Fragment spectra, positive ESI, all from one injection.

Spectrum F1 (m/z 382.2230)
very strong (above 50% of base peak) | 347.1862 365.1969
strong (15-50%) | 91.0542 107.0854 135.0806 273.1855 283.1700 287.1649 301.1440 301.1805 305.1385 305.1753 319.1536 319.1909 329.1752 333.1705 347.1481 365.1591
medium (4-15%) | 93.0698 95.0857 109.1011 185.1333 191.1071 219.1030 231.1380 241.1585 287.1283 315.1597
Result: C20H32NO6+; most likely C20H28O6 as [M+NH4]+. No structure assigned. Retention time: 8.1 min.
Peak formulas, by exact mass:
- 365.1969 = C20H29O6+ loss of NH3
- 347.1862 = C20H27O5+ loss of H2O + NH3
- 333.1705 = C19H25O5+ loss of CH7NO
- 329.1752 = C20H25O4+ loss of 2 H2O + NH3
- 319.1909 = C19H27O4+ loss of CH5NO2
- 319.1536 = C18H23O5+ loss of C2H9NO
- 315.1597 = C19H23O4+ loss of CH9NO2
- 305.1753 = C18H25O4+ loss of C2H7NO2
- 305.1385 = C17H21O5+ loss of C3H11NO
- 301.1805 = C19H25O3+ loss of CH7NO3
- 301.1440 = C18H21O4+ loss of C2H11NO2
- 287.1649 = C18H23O3+ loss of C2H9NO3
- 287.1283 = C17H19O4+ loss of C3H13NO2
- 283.1700 = C19H23O2+ loss of CH9NO4
- 273.1855 = C18H25O2+ loss of C2H7NO4
- 241.1585 = C17H21O+ loss of C3H11NO5
- 231.1380 = C15H19O2+ loss of C5H13NO4
- 191.1071 = C12H15O2+ loss of C8H17NO4
- 185.1333 = C14H17+ loss of C6H15NO6
- 135.0806 = C9H11O+
- 109.1011 = C8H13+
- 107.0854 = C8H11+
- 95.0857 = C7H11+
- 93.0698 = C7H9+
- 91.0542 = C7H7+

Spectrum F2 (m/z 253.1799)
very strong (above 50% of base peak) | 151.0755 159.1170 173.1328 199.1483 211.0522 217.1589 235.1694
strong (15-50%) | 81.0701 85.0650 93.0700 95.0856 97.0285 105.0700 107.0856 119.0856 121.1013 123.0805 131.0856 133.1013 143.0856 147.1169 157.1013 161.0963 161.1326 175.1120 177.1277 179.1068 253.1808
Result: The ion is C15H25O3+. Retention time: 8.1 min.
Peak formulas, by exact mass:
- 253.1808 = C15H25O3+ (precursor)
- 235.1694 = C15H23O2+ loss of H2O
- 217.1589 = C15H21O+ loss of 2 H2O
- 199.1483 = C15H19+ loss of 3 H2O
- 179.1068 = C11H15O2+ loss of C4H10O
- 177.1277 = C12H17O+ loss of C3H8O2
- 175.1120 = C12H15O+ loss of C3H10O2
- 173.1328 = C13H17+ loss of C2H8O3
- 161.1326 = C12H17+ loss of C3H8O3
- 159.1170 = C12H15+ loss of C3H10O3
- 157.1013 = C12H13+ loss of C3H12O3
- 151.0755 = C9H11O2+ loss of C6H14O
- 147.1169 = C11H15+ loss of C4H10O3
- 133.1013 = C10H13+ loss of C5H12O3
- 131.0856 = C10H11+ loss of C5H14O3
- 123.0805 = C8H11O+ loss of C7H14O2
- 121.1013 = C9H13+ loss of C6H12O3
- 119.0856 = C9H11+ loss of C6H14O3
- 107.0856 = C8H11+ loss of C7H14O3
- 105.0700 = C8H9+ loss of C7H16O3
- 97.0285 = C5H5O2+ loss of C10H20O
- 95.0856 = C7H11+ loss of C8H14O3
- 93.0700 = C7H9+ loss of C8H16O3
- 85.0650 = C5H9O+ loss of C10H16O2
- 81.0701 = C6H9+ loss of C9H16O3

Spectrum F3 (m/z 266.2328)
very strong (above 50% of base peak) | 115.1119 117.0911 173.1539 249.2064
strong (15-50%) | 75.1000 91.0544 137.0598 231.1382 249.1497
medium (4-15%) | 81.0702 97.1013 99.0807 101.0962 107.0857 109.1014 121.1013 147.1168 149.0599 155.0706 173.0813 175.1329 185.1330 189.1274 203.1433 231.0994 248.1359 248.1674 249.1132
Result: C13H32NO4+; most likely C13H28O4 as [M+NH4]+. No structure assigned. Likely class: Organooxygen compounds. Retention time: 8.2 min.
Peak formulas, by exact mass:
- 249.2064 = C13H29O4+ loss of NH3
- 173.1539 = C10H21O2+ loss of C3H11NO2
- 121.1013 = C9H13+ loss of C4H19NO4
- 117.0911 = C6H13O2+ loss of C7H19NO2
- 115.1119 = C7H15O+ loss of C6H17NO3
- 109.1014 = C8H13+ loss of C5H19NO4
- 107.0857 = C8H11+ loss of C5H21NO4
- 101.0962 = C6H13O+ loss of C7H19NO3
- 99.0807 = C6H11O+ loss of C7H21NO3
- 97.1013 = C7H13+ loss of C6H19NO4
- 91.0544 = C7H7+ loss of C6H25NO4
- 81.0702 = C6H9+ loss of C7H23NO4

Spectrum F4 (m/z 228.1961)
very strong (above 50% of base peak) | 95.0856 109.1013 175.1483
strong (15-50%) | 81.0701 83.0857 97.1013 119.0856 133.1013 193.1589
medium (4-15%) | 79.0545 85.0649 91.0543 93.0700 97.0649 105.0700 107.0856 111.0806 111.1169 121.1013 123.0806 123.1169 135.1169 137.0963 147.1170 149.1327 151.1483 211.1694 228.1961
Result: The ion is C13H26NO2+. Likely class: Fatty Acyls. Retention time: 8.2 min.
Peak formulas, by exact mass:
- 228.1961 = C13H26NO2+ (precursor)
- 211.1694 = C13H23O2+ loss of NH3
- 193.1589 = C13H21O+ loss of H2O + NH3
- 175.1483 = C13H19+ loss of 2 H2O + NH3
- 151.1483 = C11H19+ loss of C2H7NO2
- 149.1327 = C11H17+ loss of C2H9NO2
- 147.1170 = C11H15+ loss of C2H11NO2
- 135.1169 = C10H15+ loss of C3H11NO2
- 133.1013 = C10H13+ loss of C3H13NO2
- 123.1169 = C9H15+ loss of C4H11NO2
- 123.0806 = C8H11O+ loss of C5H15NO
- 121.1013 = C9H13+ loss of C4H13NO2
- 119.0856 = C9H11+ loss of C4H15NO2
- 111.1169 = C8H15+ loss of C5H11NO2
- 111.0806 = C7H11O+ loss of C6H15NO
- 109.1013 = C8H13+ loss of C5H13NO2
- 107.0856 = C8H11+ loss of C5H15NO2
- 105.0700 = C8H9+ loss of C5H17NO2
- 97.1013 = C7H13+ loss of C6H13NO2
- 97.0649 = C6H9O+ loss of C7H17NO
- 95.0856 = C7H11+ loss of C6H15NO2
- 93.0700 = C7H9+ loss of C6H17NO2
- 91.0543 = C7H7+ loss of C6H19NO2
- 85.0649 = C5H9O+ loss of C8H17NO
- 83.0857 = C6H11+ loss of C7H15NO2
- 81.0701 = C6H9+ loss of C7H17NO2
- 79.0545 = C6H7+ loss of C7H19NO2

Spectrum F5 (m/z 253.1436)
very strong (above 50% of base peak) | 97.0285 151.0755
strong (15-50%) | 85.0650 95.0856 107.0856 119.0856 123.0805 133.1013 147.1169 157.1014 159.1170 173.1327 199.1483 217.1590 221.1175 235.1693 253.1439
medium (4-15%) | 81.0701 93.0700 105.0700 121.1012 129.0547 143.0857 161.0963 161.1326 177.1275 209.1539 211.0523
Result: The ion is C14H21O4+. Retention time: 8.2 min.
Peak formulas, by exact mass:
- 253.1439 = C14H21O4+ (precursor)
- 221.1175 = C13H17O3+ loss of CH4O
- 209.1539 = C13H21O2+ loss of CO2
- 177.1275 = C12H17O+ loss of C2H4O3
- 173.1327 = C13H17+ loss of CH4O4
- 161.1326 = C12H17+ loss of C2H4O4
- 161.0963 = C11H13O+ loss of C3H8O3
- 159.1170 = C12H15+ loss of C2H6O4
- 157.1014 = C12H13+ loss of C2H8O4
- 151.0755 = C9H11O2+ loss of C5H10O2
- 147.1169 = C11H15+ loss of C3H6O4
- 143.0857 = C11H11+ loss of C3H10O4
- 133.1013 = C10H13+ loss of C4H8O4
- 129.0547 = C6H9O3+ loss of C8H12O
- 123.0805 = C8H11O+ loss of C6H10O3
- 121.1012 = C9H13+ loss of C5H8O4
- 119.0856 = C9H11+ loss of C5H10O4
- 107.0856 = C8H11+ loss of C6H10O4
- 105.0700 = C8H9+ loss of C6H12O4
- 97.0285 = C5H5O2+ loss of C9H16O2
- 95.0856 = C7H11+ loss of C7H10O4
- 93.0700 = C7H9+ loss of C7H12O4
- 85.0650 = C5H9O+ loss of C9H12O3
- 81.0701 = C6H9+ loss of C8H12O4

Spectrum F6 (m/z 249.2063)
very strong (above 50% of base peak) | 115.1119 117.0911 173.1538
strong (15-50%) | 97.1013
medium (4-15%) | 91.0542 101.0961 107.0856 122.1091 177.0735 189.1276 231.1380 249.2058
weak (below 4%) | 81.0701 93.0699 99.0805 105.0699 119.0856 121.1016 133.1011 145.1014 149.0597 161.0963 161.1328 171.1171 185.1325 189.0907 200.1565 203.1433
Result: C13H29O4+; most likely C13H28O4 as [M+H]+. No structure assigned. Likely class: Organooxygen compounds. Retention time: 8.2 min.
Peak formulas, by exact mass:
- 249.2058 = C13H29O4+ (precursor)
- 173.1538 = C10H21O2+ loss of C3H8O2
- 117.0911 = C6H13O2+ loss of C7H16O2
- 115.1119 = C7H15O+ loss of C6H14O3
- 107.0856 = C8H11+ loss of C5H18O4
- 101.0961 = C6H13O+ loss of C7H16O3
- 97.1013 = C7H13+ loss of C6H16O4
- 91.0542 = C7H7+ loss of C6H22O4

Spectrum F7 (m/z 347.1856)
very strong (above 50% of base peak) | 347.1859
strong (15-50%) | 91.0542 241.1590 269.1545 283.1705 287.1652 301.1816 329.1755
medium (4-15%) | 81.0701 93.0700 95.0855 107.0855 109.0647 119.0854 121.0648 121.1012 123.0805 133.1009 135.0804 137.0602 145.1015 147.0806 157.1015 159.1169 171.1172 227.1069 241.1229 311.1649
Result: The ion is C20H27O5+. Retention time: 8.2 min.
Peak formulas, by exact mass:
- 347.1859 = C20H27O5+ (precursor)
- 329.1755 = C20H25O4+ loss of H2O
- 311.1649 = C20H23O3+ loss of 2 H2O
- 287.1652 = C18H23O3+ loss of C2H4O2
- 283.1705 = C19H23O2+ loss of CH2O2 + H2O
- 269.1545 = C18H21O2+ loss of C2H6O3
- 241.1590 = C17H21O+ loss of C3H6O4
- 241.1229 = C16H17O2+ loss of C4H10O3
- 227.1069 = C15H15O2+ loss of C5H12O3
- 171.1172 = C13H15+ loss of C7H12O5
- 159.1169 = C12H15+ loss of C8H12O5
- 157.1015 = C12H13+ loss of C8H14O5
- 147.0806 = C10H11O+
- 145.1015 = C11H13+
- 137.0602 = C8H9O2+
- 135.0804 = C9H11O+
- 133.1009 = C10H13+
- 123.0805 = C8H11O+
- 121.1012 = C9H13+
- 121.0648 = C8H9O+
- 119.0854 = C9H11+
- 109.0647 = C7H9O+
- 107.0855 = C8H11+
- 95.0855 = C7H11+
- 93.0700 = C7H9+
- 91.0542 = C7H7+
- 81.0701 = C6H9+

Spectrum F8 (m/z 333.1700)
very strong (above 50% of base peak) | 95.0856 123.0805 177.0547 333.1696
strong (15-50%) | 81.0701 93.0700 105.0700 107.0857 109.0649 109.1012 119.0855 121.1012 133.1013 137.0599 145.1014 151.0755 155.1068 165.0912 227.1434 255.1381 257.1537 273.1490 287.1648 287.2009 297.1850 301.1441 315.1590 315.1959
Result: The ion is C19H25O5+. Retention time: 8.2 min.
Peak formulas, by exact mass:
- 333.1696 = C19H25O5+ (precursor)
- 315.1590 = C19H23O4+ loss of H2O
- 301.1441 = C18H21O4+ loss of CH4O
- 287.1648 = C18H23O3+ loss of CH2O2
- 273.1490 = C17H21O3+ loss of C2H4O2
- 257.1537 = C17H21O2+ loss of C2H4O3
- 255.1381 = C17H19O2+ loss of C2H6O3
- 227.1434 = C16H19O+ loss of C3H6O4
- 177.0547 = C10H9O3+ loss of C9H16O2
- 165.0912 = C10H13O2+ loss of C9H12O3
- 155.1068 = C9H15O2+ loss of C10H10O3
- 151.0755 = C9H11O2+ loss of C10H14O3
- 145.1014 = C11H13+ loss of C8H12O5
- 137.0599 = C8H9O2+ loss of C11H16O3
- 133.1013 = C10H13+
- 123.0805 = C8H11O+
- 121.1012 = C9H13+
- 119.0855 = C9H11+
- 109.1012 = C8H13+
- 109.0649 = C7H9O+
- 107.0857 = C8H11+
- 105.0700 = C8H9+
- 95.0856 = C7H11+
- 93.0700 = C7H9+
- 81.0701 = C6H9+

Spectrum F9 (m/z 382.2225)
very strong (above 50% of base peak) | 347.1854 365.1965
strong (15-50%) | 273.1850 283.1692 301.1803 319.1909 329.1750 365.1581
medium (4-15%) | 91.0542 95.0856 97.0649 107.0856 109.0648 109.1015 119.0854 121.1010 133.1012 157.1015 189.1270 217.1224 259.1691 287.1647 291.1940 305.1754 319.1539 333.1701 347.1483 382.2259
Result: The ion is C20H32NO6+. Retention time: 8.2 min.
Peak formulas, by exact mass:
- 382.2259 = C20H32NO6+ (precursor)
- 365.1965 = C20H29O6+ loss of NH3
- 347.1854 = C20H27O5+ loss of H2O + NH3
- 333.1701 = C19H25O5+ loss of CH7NO
- 329.1750 = C20H25O4+ loss of 2 H2O + NH3
- 319.1909 = C19H27O4+ loss of CH5NO2
- 319.1539 = C18H23O5+ loss of C2H9NO
- 305.1754 = C18H25O4+ loss of C2H7NO2
- 301.1803 = C19H25O3+ loss of CH7NO3
- 287.1647 = C18H23O3+ loss of C2H9NO3
- 283.1692 = C19H23O2+ loss of CH9NO4
- 273.1850 = C18H25O2+ loss of C2H7NO4
- 259.1691 = C17H23O2+ loss of C3H9NO4
- 217.1224 = C14H17O2+ loss of C6H15NO4
- 189.1270 = C13H17O+ loss of C7H15NO5
- 157.1015 = C12H13+
- 133.1012 = C10H13+
- 121.1010 = C9H13+
- 119.0854 = C9H11+
- 109.1015 = C8H13+
- 109.0648 = C7H9O+
- 107.0856 = C8H11+
- 97.0649 = C6H9O+
- 95.0856 = C7H11+
- 91.0542 = C7H7+

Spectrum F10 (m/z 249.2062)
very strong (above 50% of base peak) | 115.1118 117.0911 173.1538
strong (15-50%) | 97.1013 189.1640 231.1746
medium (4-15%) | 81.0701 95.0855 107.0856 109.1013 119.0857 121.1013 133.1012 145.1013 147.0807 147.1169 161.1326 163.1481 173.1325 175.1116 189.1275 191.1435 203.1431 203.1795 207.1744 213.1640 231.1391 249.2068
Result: C13H29O4+; most likely C13H28O4 as [M+H]+. No structure assigned. Likely class: Organooxygen compounds. Retention time: 8.3 min.
Peak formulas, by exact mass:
- 249.2068 = C13H29O4+ (precursor)
- 173.1538 = C10H21O2+ loss of C3H8O2
- 163.1481 = C12H19+ loss of CH10O4
- 161.1326 = C12H17+ loss of CH12O4
- 147.1169 = C11H15+ loss of C2H14O4
- 133.1012 = C10H13+ loss of C3H16O4
- 121.1013 = C9H13+ loss of C4H16O4
- 119.0857 = C9H11+ loss of C4H18O4
- 117.0911 = C6H13O2+ loss of C7H16O2
- 115.1118 = C7H15O+ loss of C6H14O3
- 109.1013 = C8H13+ loss of C5H16O4
- 107.0856 = C8H11+ loss of C5H18O4
- 97.1013 = C7H13+ loss of C6H16O4
- 95.0855 = C7H11+ loss of C6H18O4
- 81.0701 = C6H9+ loss of C7H20O4

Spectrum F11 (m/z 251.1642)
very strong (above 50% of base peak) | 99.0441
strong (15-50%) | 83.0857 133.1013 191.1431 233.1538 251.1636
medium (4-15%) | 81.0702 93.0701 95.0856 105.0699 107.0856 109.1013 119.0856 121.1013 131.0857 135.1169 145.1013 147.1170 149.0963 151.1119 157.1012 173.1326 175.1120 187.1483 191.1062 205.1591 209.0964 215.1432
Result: The ion is C15H23O3+. Retention time: 8.3 min.
Peak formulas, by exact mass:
- 251.1636 = C15H23O3+ (precursor)
- 233.1538 = C15H21O2+ loss of H2O
- 215.1432 = C15H19O+ loss of 2 H2O
- 205.1591 = C14H21O+ loss of CH2O2
- 191.1431 = C13H19O+ loss of C2H4O2
- 191.1062 = C12H15O2+ loss of C3H8O
- 187.1483 = C14H19+ loss of CH2O2 + H2O
- 175.1120 = C12H15O+ loss of C3H8O2
- 173.1326 = C13H17+ loss of C2H6O3
- 157.1012 = C12H13+ loss of C3H10O3
- 151.1119 = C10H15O+ loss of C5H8O2
- 149.0963 = C10H13O+ loss of C5H10O2
- 147.1170 = C11H15+ loss of C4H8O3
- 145.1013 = C11H13+ loss of C4H10O3
- 135.1169 = C10H15+ loss of C5H8O3
- 133.1013 = C10H13+ loss of C5H10O3
- 131.0857 = C10H11+ loss of C5H12O3
- 121.1013 = C9H13+ loss of C6H10O3
- 119.0856 = C9H11+ loss of C6H12O3
- 109.1013 = C8H13+ loss of C7H10O3
- 107.0856 = C8H11+ loss of C7H12O3
- 105.0699 = C8H9+ loss of C7H14O3
- 99.0441 = C5H7O2+ loss of C10H16O
- 95.0856 = C7H11+ loss of C8H12O3
- 93.0701 = C7H9+ loss of C8H14O3
- 83.0857 = C6H11+ loss of C9H12O3
- 81.0702 = C6H9+ loss of C9H14O3

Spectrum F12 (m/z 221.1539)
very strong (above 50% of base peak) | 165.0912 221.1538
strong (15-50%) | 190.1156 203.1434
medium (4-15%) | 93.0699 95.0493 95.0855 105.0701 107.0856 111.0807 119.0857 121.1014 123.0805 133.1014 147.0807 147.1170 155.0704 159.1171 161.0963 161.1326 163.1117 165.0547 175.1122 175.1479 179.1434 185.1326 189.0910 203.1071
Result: The ion is C14H21O2+. Retention time: 8.3 min.
Peak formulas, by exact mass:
- 221.1538 = C14H21O2+ (precursor)
- 203.1434 = C14H19O+ loss of H2O
- 185.1326 = C14H17+ loss of 2 H2O
- 179.1434 = C12H19O+ loss of C2H2O
- 175.1479 = C13H19+ loss of CH2O2
- 175.1122 = C12H15O+ loss of C2H6O
- 165.0912 = C10H13O2+ loss of C4H8
- 163.1117 = C11H15O+ loss of C3H6O
- 161.1326 = C12H17+ loss of C2H4O2
- 161.0963 = C11H13O+ loss of C3H8O
- 159.1171 = C12H15+ loss of C2H6O2
- 147.1170 = C11H15+ loss of C3H6O2
- 147.0807 = C10H11O+ loss of C4H10O
- 133.1014 = C10H13+ loss of C4H8O2
- 123.0805 = C8H11O+ loss of C6H10O
- 121.1014 = C9H13+ loss of C5H8O2
- 119.0857 = C9H11+ loss of C5H10O2
- 111.0807 = C7H11O+ loss of C7H10O
- 107.0856 = C8H11+ loss of C6H10O2
- 105.0701 = C8H9+ loss of C6H12O2
- 95.0855 = C7H11+ loss of C7H10O2
- 95.0493 = C6H7O+ loss of C8H14O
- 93.0699 = C7H9+ loss of C7H12O2

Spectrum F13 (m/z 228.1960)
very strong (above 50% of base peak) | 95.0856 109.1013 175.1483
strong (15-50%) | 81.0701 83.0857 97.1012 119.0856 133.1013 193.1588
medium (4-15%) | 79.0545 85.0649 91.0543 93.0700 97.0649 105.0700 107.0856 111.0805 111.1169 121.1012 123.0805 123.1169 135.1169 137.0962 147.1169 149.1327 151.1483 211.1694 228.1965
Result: The ion is C13H26NO2+. Likely class: Fatty Acyls. Retention time: 8.4 min.
Peak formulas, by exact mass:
- 228.1965 = C13H26NO2+ (precursor)
- 211.1694 = C13H23O2+ loss of NH3
- 193.1588 = C13H21O+ loss of H2O + NH3
- 175.1483 = C13H19+ loss of 2 H2O + NH3
- 151.1483 = C11H19+ loss of C2H7NO2
- 149.1327 = C11H17+ loss of C2H9NO2
- 147.1169 = C11H15+ loss of C2H11NO2
- 135.1169 = C10H15+ loss of C3H11NO2
- 133.1013 = C10H13+ loss of C3H13NO2
- 123.1169 = C9H15+ loss of C4H11NO2
- 123.0805 = C8H11O+ loss of C5H15NO
- 121.1012 = C9H13+ loss of C4H13NO2
- 119.0856 = C9H11+ loss of C4H15NO2
- 111.1169 = C8H15+ loss of C5H11NO2
- 111.0805 = C7H11O+ loss of C6H15NO
- 109.1013 = C8H13+ loss of C5H13NO2
- 107.0856 = C8H11+ loss of C5H15NO2
- 105.0700 = C8H9+ loss of C5H17NO2
- 97.1012 = C7H13+ loss of C6H13NO2
- 97.0649 = C6H9O+ loss of C7H17NO
- 95.0856 = C7H11+ loss of C6H15NO2
- 93.0700 = C7H9+ loss of C6H17NO2
- 91.0543 = C7H7+ loss of C6H19NO2
- 85.0649 = C5H9O+ loss of C8H17NO
- 83.0857 = C6H11+ loss of C7H15NO2
- 81.0701 = C6H9+ loss of C7H17NO2
- 79.0545 = C6H7+ loss of C7H19NO2

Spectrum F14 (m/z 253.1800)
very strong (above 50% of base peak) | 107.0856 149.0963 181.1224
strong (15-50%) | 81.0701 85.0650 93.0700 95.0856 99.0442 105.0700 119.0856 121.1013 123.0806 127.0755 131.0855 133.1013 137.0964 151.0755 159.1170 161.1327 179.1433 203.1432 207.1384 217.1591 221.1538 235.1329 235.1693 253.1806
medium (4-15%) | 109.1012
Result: The ion is C15H25O3+. Retention time: 8.4 min.
Peak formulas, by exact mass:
- 253.1806 = C15H25O3+ (precursor)
- 235.1693 = C15H23O2+ loss of H2O
- 221.1538 = C14H21O2+ loss of CH4O
- 217.1591 = C15H21O+ loss of 2 H2O
- 207.1384 = C13H19O2+ loss of C2H6O
- 203.1432 = C14H19O+ loss of CH6O2
- 181.1224 = C11H17O2+ loss of C4H8O
- 179.1433 = C12H19O+ loss of C3H6O2
- 161.1327 = C12H17+ loss of C3H8O3
- 159.1170 = C12H15+ loss of C3H10O3
- 151.0755 = C9H11O2+ loss of C6H14O
- 149.0963 = C10H13O+ loss of C5H12O2
- 137.0964 = C9H13O+ loss of C6H12O2
- 133.1013 = C10H13+ loss of C5H12O3
- 131.0855 = C10H11+ loss of C5H14O3
- 127.0755 = C7H11O2+ loss of C8H14O
- 123.0806 = C8H11O+ loss of C7H14O2
- 121.1013 = C9H13+ loss of C6H12O3
- 119.0856 = C9H11+ loss of C6H14O3
- 109.1012 = C8H13+ loss of C7H12O3
- 107.0856 = C8H11+ loss of C7H14O3
- 105.0700 = C8H9+ loss of C7H16O3
- 99.0442 = C5H7O2+ loss of C10H18O
- 95.0856 = C7H11+ loss of C8H14O3
- 93.0700 = C7H9+ loss of C8H16O3
- 85.0650 = C5H9O+ loss of C10H16O2
- 81.0701 = C6H9+ loss of C9H16O3

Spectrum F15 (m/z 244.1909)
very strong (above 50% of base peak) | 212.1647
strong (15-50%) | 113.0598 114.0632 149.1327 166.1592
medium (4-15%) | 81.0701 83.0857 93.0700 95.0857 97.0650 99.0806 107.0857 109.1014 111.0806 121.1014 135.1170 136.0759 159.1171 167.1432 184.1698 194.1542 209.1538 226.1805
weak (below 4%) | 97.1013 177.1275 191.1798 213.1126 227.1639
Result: C13H26NO3+; most likely C13H25NO3 as [M+H]+. No structure assigned. Retention time: 8.5 min.
Peak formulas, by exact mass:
- 226.1805 = C13H24NO2+ loss of H2O
- 212.1647 = C12H22NO2+ loss of CH4O
- 209.1538 = C13H21O2+ loss of H2O + NH3
- 194.1542 = C12H20NO+ loss of CH6O2
- 184.1698 = C11H22NO+ loss of C2H4O2
- 167.1432 = C11H19O+ loss of C2H7NO2
- 166.1592 = C11H20N+ loss of C2H6O3
- 159.1171 = C12H15+ loss of CH11NO3
- 149.1327 = C11H17+ loss of C2H9NO3
- 135.1170 = C10H15+ loss of C3H11NO3
- 121.1014 = C9H13+ loss of C4H13NO3
- 113.0598 = C6H9O2+ loss of C7H17NO
- 111.0806 = C7H11O+ loss of C6H15NO2
- 109.1014 = C8H13+ loss of C5H13NO3
- 107.0857 = C8H11+ loss of C5H15NO3
- 99.0806 = C6H11O+ loss of C7H15NO2
- 97.0650 = C6H9O+ loss of C7H17NO2
- 95.0857 = C7H11+ loss of C6H15NO3
- 93.0700 = C7H9+ loss of C6H17NO3
- 83.0857 = C6H11+ loss of C7H15NO3
- 81.0701 = C6H9+ loss of C7H17NO3

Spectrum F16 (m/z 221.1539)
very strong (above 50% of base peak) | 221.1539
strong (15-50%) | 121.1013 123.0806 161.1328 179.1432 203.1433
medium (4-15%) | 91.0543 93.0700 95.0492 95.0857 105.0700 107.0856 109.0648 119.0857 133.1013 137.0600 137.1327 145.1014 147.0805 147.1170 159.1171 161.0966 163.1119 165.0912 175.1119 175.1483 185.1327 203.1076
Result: The ion is C14H21O2+. Retention time: 8.5 min.
Peak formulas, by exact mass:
- 221.1539 = C14H21O2+ (precursor)
- 203.1433 = C14H19O+ loss of H2O
- 185.1327 = C14H17+ loss of 2 H2O
- 179.1432 = C12H19O+ loss of C2H2O
- 175.1483 = C13H19+ loss of CH2O2
- 175.1119 = C12H15O+ loss of C2H6O
- 165.0912 = C10H13O2+ loss of C4H8
- 163.1119 = C11H15O+ loss of C3H6O
- 161.1328 = C12H17+ loss of C2H4O2
- 161.0966 = C11H13O+ loss of C3H8O
- 159.1171 = C12H15+ loss of C2H6O2
- 147.1170 = C11H15+ loss of C3H6O2
- 147.0805 = C10H11O+ loss of C4H10O
- 145.1014 = C11H13+ loss of C3H8O2
- 137.1327 = C10H17+ loss of C4H4O2
- 137.0600 = C8H9O2+ loss of C6H12
- 133.1013 = C10H13+ loss of C4H8O2
- 123.0806 = C8H11O+ loss of C6H10O
- 121.1013 = C9H13+ loss of C5H8O2
- 119.0857 = C9H11+ loss of C5H10O2
- 109.0648 = C7H9O+ loss of C7H12O
- 107.0856 = C8H11+ loss of C6H10O2
- 105.0700 = C8H9+ loss of C6H12O2
- 95.0857 = C7H11+ loss of C7H10O2
- 95.0492 = C6H7O+ loss of C8H14O
- 93.0700 = C7H9+ loss of C7H12O2
- 91.0543 = C7H7+ loss of C7H14O2

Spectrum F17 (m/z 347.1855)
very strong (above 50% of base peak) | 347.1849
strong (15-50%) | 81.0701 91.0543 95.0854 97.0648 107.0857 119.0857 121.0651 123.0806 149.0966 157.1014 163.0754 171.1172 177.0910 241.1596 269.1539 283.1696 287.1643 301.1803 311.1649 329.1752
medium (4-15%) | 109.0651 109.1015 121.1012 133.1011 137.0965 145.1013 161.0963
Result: The ion is C20H27O5+. Retention time: 8.5 min.
Peak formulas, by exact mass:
- 347.1849 = C20H27O5+ (precursor)
- 329.1752 = C20H25O4+ loss of H2O
- 311.1649 = C20H23O3+ loss of 2 H2O
- 301.1803 = C19H25O3+ loss of CH2O2
- 287.1643 = C18H23O3+ loss of C2H4O2
- 283.1696 = C19H23O2+ loss of CH2O2 + H2O
- 269.1539 = C18H21O2+ loss of C2H6O3
- 241.1596 = C17H21O+ loss of C3H6O4
- 177.0910 = C11H13O2+ loss of C9H14O3
- 171.1172 = C13H15+ loss of C7H12O5
- 163.0754 = C10H11O2+ loss of C10H16O3
- 161.0963 = C11H13O+ loss of C9H14O4
- 157.1014 = C12H13+ loss of C8H14O5
- 149.0966 = C10H13O+ loss of C10H14O4
- 145.1013 = C11H13+
- 137.0965 = C9H13O+
- 133.1011 = C10H13+
- 123.0806 = C8H11O+
- 121.1012 = C9H13+
- 121.0651 = C8H9O+
- 119.0857 = C9H11+
- 109.1015 = C8H13+
- 109.0651 = C7H9O+
- 107.0857 = C8H11+
- 97.0648 = C6H9O+
- 95.0854 = C7H11+
- 91.0543 = C7H7+
- 81.0701 = C6H9+

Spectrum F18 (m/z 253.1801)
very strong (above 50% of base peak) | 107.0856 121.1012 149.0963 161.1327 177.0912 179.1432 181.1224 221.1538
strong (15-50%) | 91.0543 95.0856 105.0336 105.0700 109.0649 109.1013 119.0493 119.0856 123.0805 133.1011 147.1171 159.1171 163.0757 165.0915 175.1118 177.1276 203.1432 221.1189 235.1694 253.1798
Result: The ion is C15H25O3+. Retention time: 8.5 min.
Peak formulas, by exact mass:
- 253.1798 = C15H25O3+ (precursor)
- 235.1694 = C15H23O2+ loss of H2O
- 221.1538 = C14H21O2+ loss of CH4O
- 203.1432 = C14H19O+ loss of CH6O2
- 181.1224 = C11H17O2+ loss of C4H8O
- 179.1432 = C12H19O+ loss of C3H6O2
- 177.1276 = C12H17O+ loss of C3H8O2
- 175.1118 = C12H15O+ loss of C3H10O2
- 165.0915 = C10H13O2+ loss of C5H12O
- 161.1327 = C12H17+ loss of C3H8O3
- 159.1171 = C12H15+ loss of C3H10O3
- 149.0963 = C10H13O+ loss of C5H12O2
- 147.1171 = C11H15+ loss of C4H10O3
- 133.1011 = C10H13+ loss of C5H12O3
- 123.0805 = C8H11O+ loss of C7H14O2
- 121.1012 = C9H13+ loss of C6H12O3
- 119.0856 = C9H11+ loss of C6H14O3
- 119.0493 = C8H7O+ loss of C7H18O2
- 109.1013 = C8H13+ loss of C7H12O3
- 109.0649 = C7H9O+ loss of C8H16O2
- 107.0856 = C8H11+ loss of C7H14O3
- 105.0700 = C8H9+ loss of C7H16O3
- 105.0336 = C7H5O+ loss of C8H20O2
- 95.0856 = C7H11+ loss of C8H14O3
- 91.0543 = C7H7+ loss of C8H18O3

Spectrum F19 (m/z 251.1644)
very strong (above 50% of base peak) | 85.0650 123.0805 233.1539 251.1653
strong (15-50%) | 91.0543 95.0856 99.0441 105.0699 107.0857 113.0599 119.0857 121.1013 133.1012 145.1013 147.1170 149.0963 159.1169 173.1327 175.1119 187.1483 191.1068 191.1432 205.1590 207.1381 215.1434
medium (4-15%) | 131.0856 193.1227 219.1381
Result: C15H23O3+; most likely C15H22O3 as [M+H]+. No structure assigned. Retention time: 8.6 min.
Peak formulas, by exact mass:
- 251.1653 = C15H23O3+ (precursor)
- 233.1539 = C15H21O2+ loss of H2O
- 219.1381 = C14H19O2+ loss of CH4O
- 215.1434 = C15H19O+ loss of 2 H2O
- 207.1381 = C13H19O2+ loss of C2H4O
- 205.1590 = C14H21O+ loss of CH2O2
- 193.1227 = C12H17O2+ loss of C3H6O
- 191.1432 = C13H19O+ loss of C2H4O2
- 191.1068 = C12H15O2+ loss of C3H8O
- 187.1483 = C14H19+ loss of CH2O2 + H2O
- 175.1119 = C12H15O+ loss of C3H8O2
- 173.1327 = C13H17+ loss of C2H6O3
- 159.1169 = C12H15+ loss of C3H8O3
- 149.0963 = C10H13O+ loss of C5H10O2
- 147.1170 = C11H15+ loss of C4H8O3
- 145.1013 = C11H13+ loss of C4H10O3
- 133.1012 = C10H13+ loss of C5H10O3
- 131.0856 = C10H11+ loss of C5H12O3
- 123.0805 = C8H11O+ loss of C7H12O2
- 121.1013 = C9H13+ loss of C6H10O3
- 119.0857 = C9H11+ loss of C6H12O3
- 113.0599 = C6H9O2+ loss of C9H14O
- 107.0857 = C8H11+ loss of C7H12O3
- 105.0699 = C8H9+ loss of C7H14O3
- 99.0441 = C5H7O2+ loss of C10H16O
- 95.0856 = C7H11+ loss of C8H12O3
- 91.0543 = C7H7+ loss of C8H16O3
- 85.0650 = C5H9O+ loss of C10H14O2

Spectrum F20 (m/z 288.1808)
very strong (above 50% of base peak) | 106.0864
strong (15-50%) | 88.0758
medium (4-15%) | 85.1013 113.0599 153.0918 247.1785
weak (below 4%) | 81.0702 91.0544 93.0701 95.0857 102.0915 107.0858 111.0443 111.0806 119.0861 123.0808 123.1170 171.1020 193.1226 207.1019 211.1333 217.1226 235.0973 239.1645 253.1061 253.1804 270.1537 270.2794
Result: The ion is C14H26NO5+. Retention time: 8.6 min.
Peak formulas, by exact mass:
- 153.0918 = C9H13O2+ loss of C5H13NO3
- 113.0599 = C6H9O2+ loss of C8H17NO3
- 85.1013 = C6H13+

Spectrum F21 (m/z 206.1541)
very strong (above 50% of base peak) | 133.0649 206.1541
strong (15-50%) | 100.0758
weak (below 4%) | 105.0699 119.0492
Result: C13H20NO+; most likely C13H19NO as [M+H]+. No structure assigned. Likely class: Benzene and substituted derivatives. Retention time: 8.6 min.
Peak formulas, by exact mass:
- 206.1541 = C13H20NO+ (precursor)
- 133.0649 = C9H9O+ loss of C4H11N
- 100.0758 = C5H10NO+ loss of C8H10

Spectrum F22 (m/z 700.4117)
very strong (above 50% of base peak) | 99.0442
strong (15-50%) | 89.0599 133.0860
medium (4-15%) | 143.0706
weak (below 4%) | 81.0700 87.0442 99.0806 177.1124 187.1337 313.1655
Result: C32H62NO15+; most likely C32H58O15 as [M+NH4]+. No structure assigned. Likely class: Carboxylic acids and derivatives. Retention time: 8.6 min.
Peak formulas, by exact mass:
- 143.0706 = C7H11O3+
- 133.0860 = C6H13O3+
- 99.0442 = C5H7O2+
- 89.0599 = C4H9O2+

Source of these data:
Source given for the study: environmental samples
MS platform: Q Exactive
Study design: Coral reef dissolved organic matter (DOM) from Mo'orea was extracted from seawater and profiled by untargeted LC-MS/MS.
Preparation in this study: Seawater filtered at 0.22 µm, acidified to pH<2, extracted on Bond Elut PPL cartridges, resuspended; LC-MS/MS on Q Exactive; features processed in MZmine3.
Setting: coral reef, Mo'orea
Material: seawater DOM (PPL extract)
Method: Q Exactive LC-MS/MS, PPL extract
Data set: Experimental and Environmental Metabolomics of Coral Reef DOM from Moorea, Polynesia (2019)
